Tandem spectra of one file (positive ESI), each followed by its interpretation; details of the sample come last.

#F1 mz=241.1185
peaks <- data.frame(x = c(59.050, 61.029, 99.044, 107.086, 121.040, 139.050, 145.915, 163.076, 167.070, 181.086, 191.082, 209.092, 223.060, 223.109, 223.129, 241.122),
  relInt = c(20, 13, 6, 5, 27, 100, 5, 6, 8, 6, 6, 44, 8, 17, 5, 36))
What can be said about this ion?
Ion C11H17N2O4+, likely [M+H]+ of C11H16N2O4; structure open. Class: Pyridines and derivatives. (p = 0.95). Elutes at 28 s.
Assigned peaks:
- 223.109 C11H15N2O3+ (H2O lost)
- 209.092 C10H13N2O3+ (CH4O lost)
- 191.082 C10H11N2O2+ (CH6O2 lost)
- 181.086 C10H13O3+ (CH4N2O lost)
- 167.070 C9H11O3+ (C2H6N2O lost)
- 163.076 C10H11O2+ (CH6N2O2 lost)
- 139.050 C6H7N2O2+
- 121.040 C6H5N2O+
- 107.086 C8H11+
- 99.044 C5H7O2+
- 61.029 C2H5O2+
- 59.050 C3H7O+

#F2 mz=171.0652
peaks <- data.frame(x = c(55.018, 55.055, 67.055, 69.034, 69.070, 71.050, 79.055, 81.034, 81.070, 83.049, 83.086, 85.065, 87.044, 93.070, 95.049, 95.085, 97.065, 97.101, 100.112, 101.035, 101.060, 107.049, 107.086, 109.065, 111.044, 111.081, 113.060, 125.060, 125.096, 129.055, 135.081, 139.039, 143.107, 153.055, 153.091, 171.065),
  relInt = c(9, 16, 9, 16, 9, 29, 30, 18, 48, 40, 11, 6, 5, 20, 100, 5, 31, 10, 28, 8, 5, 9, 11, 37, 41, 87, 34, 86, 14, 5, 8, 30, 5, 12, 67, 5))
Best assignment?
The ion is C8H11O4+. (p = 1.00). Elutes at 30 s.
Assigned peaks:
- 171.065 C8H11O4+ precursor
- 153.055 C8H9O3+ (H2O lost)
- 139.039 C7H7O3+ (CH4O lost)
- 129.055 C6H9O3+ (C2H2O lost)
- 125.060 C7H9O2+ (CH2O2 lost)
- 113.060 C6H9O2+ (C2H2O2 lost)
- 111.044 C6H7O2+ (C2H4O2 lost)
- 109.065 C7H9O+ (CH2O3 lost)
- 107.049 C7H7O+ (CH2O2 + H2O lost)
- 101.060 C5H9O2+ (C3H2O2 lost)
- 97.065 C6H9O+ (C2H2O3 lost)
- 95.049 C6H7O+ (C2H4O3 lost)
- 93.070 C7H9+ (CH2O4 lost)
- 87.044 C4H7O2+ (C4H4O2 lost)
- 85.065 C5H9O+ (C3H2O3 lost)
- 83.086 C6H11+ (C2O4 lost)
- 83.049 C5H7O+ (C3H4O3 lost)
- 81.070 C6H9+ (C2H2O4 lost)
- 81.034 C5H5O+ (C3H6O3 lost)
- 79.055 C6H7+ (C2H4O4 lost)
- 71.050 C4H7O+
- 69.070 C5H9+
- 69.034 C4H5O+
- 67.055 C5H7+
- 55.055 C4H7+
- 55.018 C3H3O+

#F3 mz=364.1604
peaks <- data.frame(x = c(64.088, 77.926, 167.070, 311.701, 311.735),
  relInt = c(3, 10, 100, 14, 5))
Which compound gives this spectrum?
The ion is C15H26NO9+. (p = 0.93). Elutes at 39 s.
Assigned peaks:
- 167.070 C9H11O3+

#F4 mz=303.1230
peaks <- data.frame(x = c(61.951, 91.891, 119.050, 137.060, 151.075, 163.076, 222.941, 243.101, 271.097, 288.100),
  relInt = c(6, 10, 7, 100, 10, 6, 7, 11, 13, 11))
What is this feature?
The ion is C17H19O5+. (p = 1.00). Elutes at 120 s.
Structure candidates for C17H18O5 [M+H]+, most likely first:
- 0.09 COc1cc(C2Oc3cc(OC)c(O)cc3C2C)ccc1O
- 0.08 Griffithane D, COC1=CC(=O)C(CCCc2ccc(O)c(OC)c2)=CC1=O
- 0.05 COC1=CC(=O)C(C(C)Cc2ccc(OC)c(O)c2)=CC1=O
- 0.78 other
Assigned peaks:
- 288.100 C16H16O5+•
- 271.097 C16H15O4+ (CH4O lost)
- 243.101 C15H15O3+ (C2H4O2 lost)
- 163.076 C10H11O2+
- 151.075 C9H11O2+
- 137.060 C8H9O2+
- 119.050 C8H7O+

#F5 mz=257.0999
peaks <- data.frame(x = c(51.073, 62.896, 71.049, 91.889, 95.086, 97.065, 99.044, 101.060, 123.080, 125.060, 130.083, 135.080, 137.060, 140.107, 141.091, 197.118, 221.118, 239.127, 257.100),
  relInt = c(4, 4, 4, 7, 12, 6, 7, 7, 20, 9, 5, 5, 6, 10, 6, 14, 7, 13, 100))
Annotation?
Ion C10H18NaO6+, likely [M+Na]+ of C10H18O6; structure open. Class: Hydroxy acids and derivatives. This ion alone may not settle the call. (p = 0.93). Elutes at 123 s.
Assigned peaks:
- 257.100 C10H18NaO6+ precursor
- 141.091 C8H13O2+
- 137.060 C8H9O2+
- 135.080 C9H11O+
- 125.060 C7H9O2+
- 123.080 C8H11O+
- 101.060 C5H9O2+
- 99.044 C5H7O2+
- 97.065 C6H9O+
- 95.086 C7H11+
- 71.049 C4H7O+

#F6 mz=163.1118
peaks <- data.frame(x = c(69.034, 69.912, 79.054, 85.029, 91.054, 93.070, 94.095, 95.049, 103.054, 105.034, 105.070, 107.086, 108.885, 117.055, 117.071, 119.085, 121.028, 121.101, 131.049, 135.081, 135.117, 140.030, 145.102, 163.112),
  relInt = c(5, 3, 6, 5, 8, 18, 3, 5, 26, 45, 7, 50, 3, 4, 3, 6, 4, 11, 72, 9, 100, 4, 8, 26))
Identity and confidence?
The ion is C11H15O+. (p = 1.00). Elutes at 137 s.
Structure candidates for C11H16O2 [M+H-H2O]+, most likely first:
- 0.04 Dihydroactinidiolide, CC1(C)CCCC2(C)OC(=O)C=C12
- 0.04 3-hydroxy-3,7-dimethyl-2,3a,4,7a-tetrahydro-1H-inden-5-one, CC1=CC(=O)CC2C1CCC2(C)O
- 0.03 CCC(O)C=CC=CC=CC(C)=O (in silico)
- 0.89 other
Assigned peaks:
- 163.112 C11H15O+ precursor
- 145.102 C11H13+ (H2O lost)
- 135.117 C10H15+ (CO lost)
- 135.081 C9H11O+ (C2H4 lost)
- 121.101 C9H13+ (C2H2O lost)
- 119.085 C9H11+ (C2H4O lost)
- 107.086 C8H11+ (C3H4O lost)
- 105.070 C8H9+ (C3H6O lost)
- 105.034 C7H5O+ (C4H10 lost)
- 103.054 C8H7+ (C3H8O lost)
- 95.049 C6H7O+ (C5H8 lost)
- 93.070 C7H9+ (C4H6O lost)
- 91.054 C7H7+ (C4H8O lost)
- 79.054 C6H7+ (C5H8O lost)
- 69.034 C4H5O+ (C7H10 lost)

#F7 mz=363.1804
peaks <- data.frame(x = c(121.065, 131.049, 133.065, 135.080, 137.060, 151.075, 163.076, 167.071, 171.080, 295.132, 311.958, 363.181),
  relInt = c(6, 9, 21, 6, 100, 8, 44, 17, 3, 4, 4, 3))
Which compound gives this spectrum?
The ion is C20H27O6+. (p = 1.00). Elutes at 171 s.
Assigned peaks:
- 363.181 C20H27O6+ precursor
- 167.071 C9H11O3+
- 163.076 C10H11O2+
- 151.075 C9H11O2+
- 137.060 C8H9O2+
- 135.080 C9H11O+
- 133.065 C9H9O+
- 131.049 C9H7O+
- 121.065 C8H9O+

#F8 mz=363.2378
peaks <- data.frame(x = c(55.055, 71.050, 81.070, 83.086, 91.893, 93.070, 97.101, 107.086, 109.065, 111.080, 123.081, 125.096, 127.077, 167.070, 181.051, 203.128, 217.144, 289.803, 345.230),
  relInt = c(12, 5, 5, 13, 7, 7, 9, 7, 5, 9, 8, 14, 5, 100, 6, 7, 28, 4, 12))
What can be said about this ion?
Ion C18H35O7+, likely [M+H]+ of C18H34O7; structure open. (p = 0.96). Elutes at 209 s.
Assigned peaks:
- 217.144 C11H21O4+
- 203.128 C10H19O4+
- 181.051 C9H9O4+
- 167.070 C9H11O3+
- 125.096 C8H13O+
- 123.081 C8H11O+
- 111.080 C7H11O+
- 109.065 C7H9O+
- 107.086 C8H11+
- 97.101 C7H13+
- 93.070 C7H9+
- 83.086 C6H11+
- 81.070 C6H9+
- 71.050 C4H7O+
- 55.055 C4H7+

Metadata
Organism or sample type: Homo sapiens
Instrument: Q Exactive
Study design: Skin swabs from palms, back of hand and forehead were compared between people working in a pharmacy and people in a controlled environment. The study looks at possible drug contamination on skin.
Sample: material: skin swab
Title: Pharm vs Control Skin study
Keywords: Skin, Metabolomics, Drugs
Accession: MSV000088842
